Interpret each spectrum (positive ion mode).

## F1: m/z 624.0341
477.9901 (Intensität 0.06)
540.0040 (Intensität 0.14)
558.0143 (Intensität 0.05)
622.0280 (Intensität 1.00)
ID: No annotation. Retention time: 127 s.

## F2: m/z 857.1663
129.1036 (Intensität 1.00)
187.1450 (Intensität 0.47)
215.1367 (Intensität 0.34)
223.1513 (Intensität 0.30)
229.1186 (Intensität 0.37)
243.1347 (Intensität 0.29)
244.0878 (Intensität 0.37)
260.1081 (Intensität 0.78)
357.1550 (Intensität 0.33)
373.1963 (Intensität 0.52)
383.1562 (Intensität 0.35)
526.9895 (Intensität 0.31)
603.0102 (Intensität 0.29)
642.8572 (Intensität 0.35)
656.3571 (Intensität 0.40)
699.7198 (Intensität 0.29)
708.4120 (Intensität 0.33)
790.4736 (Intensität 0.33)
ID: No annotation. Retention time: 340 s.

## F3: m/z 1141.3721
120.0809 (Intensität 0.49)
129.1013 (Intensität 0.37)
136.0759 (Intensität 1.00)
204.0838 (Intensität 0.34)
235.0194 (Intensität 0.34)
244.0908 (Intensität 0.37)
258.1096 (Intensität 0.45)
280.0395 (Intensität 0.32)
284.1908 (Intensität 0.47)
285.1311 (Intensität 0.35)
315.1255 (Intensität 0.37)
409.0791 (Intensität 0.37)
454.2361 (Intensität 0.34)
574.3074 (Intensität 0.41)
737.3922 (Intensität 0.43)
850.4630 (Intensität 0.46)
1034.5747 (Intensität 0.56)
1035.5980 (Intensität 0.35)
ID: Unassigned. Retention time: 451 s.

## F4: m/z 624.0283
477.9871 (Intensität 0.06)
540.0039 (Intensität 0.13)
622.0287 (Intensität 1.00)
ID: Unknown. Retention time: 242 s.

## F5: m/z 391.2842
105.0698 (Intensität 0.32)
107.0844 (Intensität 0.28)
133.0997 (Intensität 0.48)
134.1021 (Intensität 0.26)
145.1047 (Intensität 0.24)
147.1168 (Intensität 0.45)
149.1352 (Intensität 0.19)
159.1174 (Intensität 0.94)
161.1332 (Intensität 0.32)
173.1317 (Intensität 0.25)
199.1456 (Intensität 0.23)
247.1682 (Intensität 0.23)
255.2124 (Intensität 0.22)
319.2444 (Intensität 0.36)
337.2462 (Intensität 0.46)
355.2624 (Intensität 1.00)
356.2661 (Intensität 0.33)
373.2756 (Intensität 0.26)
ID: The ion is C24H39O4+. Likely class: Steroids and steroid derivatives. Retention time: 386 s.
Annotated peaks: 105.0698 = C8H9+; 107.0844 = C8H11+; 133.0997 = C10H13+; 147.1168 = C11H15+; 159.1174 = C12H15+; 161.1332 = C12H17+; 173.1317 = C13H17+; 247.1682 = C16H23O2+; 355.2624 = C24H35O2+ loss of 2 H2O; 373.2756 = C24H37O3+ loss of H2O

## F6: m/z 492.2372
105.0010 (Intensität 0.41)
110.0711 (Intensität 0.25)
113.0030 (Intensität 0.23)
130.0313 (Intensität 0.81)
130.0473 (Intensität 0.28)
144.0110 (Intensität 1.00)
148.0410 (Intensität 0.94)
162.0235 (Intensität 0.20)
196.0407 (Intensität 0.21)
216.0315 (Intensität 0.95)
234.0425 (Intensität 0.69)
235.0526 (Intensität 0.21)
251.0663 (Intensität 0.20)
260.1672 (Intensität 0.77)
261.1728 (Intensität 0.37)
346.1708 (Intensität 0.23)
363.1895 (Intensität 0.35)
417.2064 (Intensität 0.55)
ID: Likely formula C21H37N3O8S ([M+H]+, ion C21H38N3O8S+). Likely class: Carboxylic acids and derivatives. Retention time: 367 s.
Candidates for C21H37N3O8S [M+H]+, with the chance of each: CCCCCCCCOC(=O)CCSCC(NC(=O)CCC(N)C(=O)O)C(=O)NCC(=O)O (in silico): 0.11; CCCCC(CC)COC(=O)CCSCC(NC(=O)CCC(N)C(=O)O)C(=O)NCC(=O)O (in silico): 0.06; not listed: 0.83
Annotated peaks: 105.0010 = C3H5O2S+; 110.0711 = C5H8N3+; 113.0030 = C3H3N3S+•; 130.0313 = C5H8NOS+; 144.0110 = C5H6NO2S+; 162.0235 = C8H6N2S+•; 216.0315 = C8H10NO4S+; 234.0425 = C8H12NO5S+; 251.0663 = C11H11N2O5+; 260.1672 = C13H26NO2S+; 363.1895 = C19H27N2O5+; 417.2064 = C19H33N2O6S+ loss of C2H5NO2

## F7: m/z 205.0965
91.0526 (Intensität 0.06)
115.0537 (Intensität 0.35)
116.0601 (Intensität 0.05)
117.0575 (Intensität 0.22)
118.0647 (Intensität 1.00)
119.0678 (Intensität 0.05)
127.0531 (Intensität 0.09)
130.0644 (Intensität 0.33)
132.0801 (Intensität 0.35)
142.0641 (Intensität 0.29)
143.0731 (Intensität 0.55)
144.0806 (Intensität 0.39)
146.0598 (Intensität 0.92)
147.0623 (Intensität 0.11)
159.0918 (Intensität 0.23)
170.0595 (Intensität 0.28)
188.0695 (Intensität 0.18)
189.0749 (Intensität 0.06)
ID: Putatively Tryptophan (C11H12N2O2, [M+H]+): NC(Cc1c[nH]c2ccccc12)C(=O)O. Compound class: Organoheterocyclic compounds > Indoles and derivatives. Retention time: 57 s.
Annotated peaks: 115.0537 = C9H7+ loss of C2H6N2O2; 117.0575 = C8H7N+•; 118.0647 = C8H8N+ from *c1c[nH]c2ccccc12; 127.0531 = C10H7+ loss of CH6N2O2; 130.0644 = C9H8N+ indolylmethyl (quinolinium); 132.0801 = C9H10N+ from *Cc1c[nH]c2ccccc12; 142.0641 = C10H8N+ loss of CH5NO2; 143.0731 = C10H9N+•; 144.0806 = C10H10N+ loss of CH3NO2; 146.0598 = C9H8NO+ loss of C2H5NO; 159.0918 = C10H11N2+ tryptophan immonium; 170.0595 = C11H8NO+ loss of H2O + NH3; 188.0695 = C11H10NO2+ loss of NH3

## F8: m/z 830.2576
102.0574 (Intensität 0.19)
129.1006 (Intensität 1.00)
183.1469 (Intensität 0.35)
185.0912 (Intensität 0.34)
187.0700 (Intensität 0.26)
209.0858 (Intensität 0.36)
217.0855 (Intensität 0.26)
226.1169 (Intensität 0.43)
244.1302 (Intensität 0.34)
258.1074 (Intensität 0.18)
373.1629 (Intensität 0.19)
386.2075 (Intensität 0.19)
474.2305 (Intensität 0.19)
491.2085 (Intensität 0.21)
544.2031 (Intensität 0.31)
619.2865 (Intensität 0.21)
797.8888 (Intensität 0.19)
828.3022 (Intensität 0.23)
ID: Not annotated. Retention time: 241 s.

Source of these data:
Sample origin: Mus musculus
Acquired on: maXis
Preparation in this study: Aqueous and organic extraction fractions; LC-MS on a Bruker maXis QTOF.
Sample metadata: extract: aqueous
Data set: Mouse dataset
